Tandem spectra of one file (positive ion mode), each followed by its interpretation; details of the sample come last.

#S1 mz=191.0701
77.0392;2 = C6H5+ loss of C5H6O3
79.0548;3 = C6H7+ loss of C5H4O3
91.0546;3 = C7H7+ loss of C4H4O3
95.0495;4 = C6H7O+ loss of C5H4O2
103.0545;6 = C8H7+ loss of C3H4O3
119.0856;7 = C9H11+ loss of C2O3
131.0491;22 = C9H7O+ loss of C2H4O2
132.0568;3
135.0804;3 = C9H11O+ loss of C2O2
149.0597;2 = C9H9O2+ loss of C2H2O
159.0439;100 = C10H7O2+ loss of CH4O
191.0700;71 = C11H11O3+ (precursor)
Annotation: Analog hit: Sinapyl alcohol | COc1cc(C=CCO)cc(OC)c1O | [M+H-H2O]+ | delta -2.0157 | -H2. (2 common, 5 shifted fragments) Ion formula C11H11O3+. The link is tentative. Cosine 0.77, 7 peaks. Eluted at 6.3 min.

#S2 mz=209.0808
84.9602;53
85.9635;9
91.0546;5 = C7H7+ loss of C4H6O4
93.0703;17 = C7H9+ loss of C4H4O4
95.0497;3
102.9704;3
105.0705;2
107.0495;4
117.9599;3
121.0649;21 = C8H9O+ loss of C3H4O3
125.9862;13
126.9899;6
131.0491;13 = C9H7O+ loss of C2H6O3
133.0653;3
134.0364;2
135.0440;10 = C8H7O2+ loss of C3H6O2
143.9967;6
145.0005;3
149.0596;100 = C9H9O2+ loss of C2H4O2
159.0439;10 = C10H7O2+ loss of CH6O2
177.0545;82 = C10H9O3+ loss of CH4O
191.0701;13 = C11H11O3+ loss of H2O
195.0651;24 = C10H11O4+ loss of CH2
209.0810;11 = C11H13O4+ (precursor)
Annotation: Composition C11H13O4+; not identified further. (p = 1.00). Eluted at 6.3 min.

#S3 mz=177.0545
77.0390;2
79.0546;2
91.0546;21 = C7H7+ loss of C3H2O3
93.0703;54 = C7H9+ loss of C3O3
95.0495;8 = C6H7O+ loss of C4H2O2
103.0546;5 = C8H7+ loss of C2H2O3
105.0701;8 = C8H9+ loss of C2O3
121.0648;27 = C8H9O+ loss of C2O2
131.0492;3
149.0596;100 = C9H9O2+ loss of CO
159.0441;4 = C10H7O2+ loss of H2O
177.0544;47 = C10H9O3+ (precursor)
Annotation: Composition C10H9O3+; not identified further. (p = 1.00). Eluted at 6.4 min.

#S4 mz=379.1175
189.0547;4
231.0811;2
259.0750;16 = C18H11O2+ loss of C4H8O4
263.0692;4
287.0698;28 = C19H11O3+ loss of C3H8O3
288.0771;4
291.0643;3
315.0646;100 = C20H11O4+ loss of C2H8O2
319.0952;8
332.0675;14 = C20H12O5+•
347.0908;20 = C21H15O5+ loss of CH4O
379.1169;50 = C22H19O6+ (precursor)
Annotation: Composition C22H19O6+; not identified further. (p = 0.96). Eluted at 6.4 min.

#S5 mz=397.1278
119.0859;4
131.0491;6 = C9H7O+
159.0439;47 = C10H7O2+
175.0391;3
189.0543;22 = C11H9O3+
190.0624;4
191.0701;100 = C11H11O3+
277.0852;2
305.0815;2
319.0957;2
337.1067;3
339.1899;2
365.1024;9 = C21H17O6+ loss of CH4O
397.1274;5 = C22H21O7+ (precursor)
Annotation: Composition C22H21O7+; not identified further. (p = 0.99). Eluted at 6.4 min.

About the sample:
Source: Stachytarpheta cayennensis
Mass spectrometer: Q Exactive
Extract: methanol-water (4:1)
Material: plant
Latitude and longitude as deposited: 21.59 N, 157.96 W
Method: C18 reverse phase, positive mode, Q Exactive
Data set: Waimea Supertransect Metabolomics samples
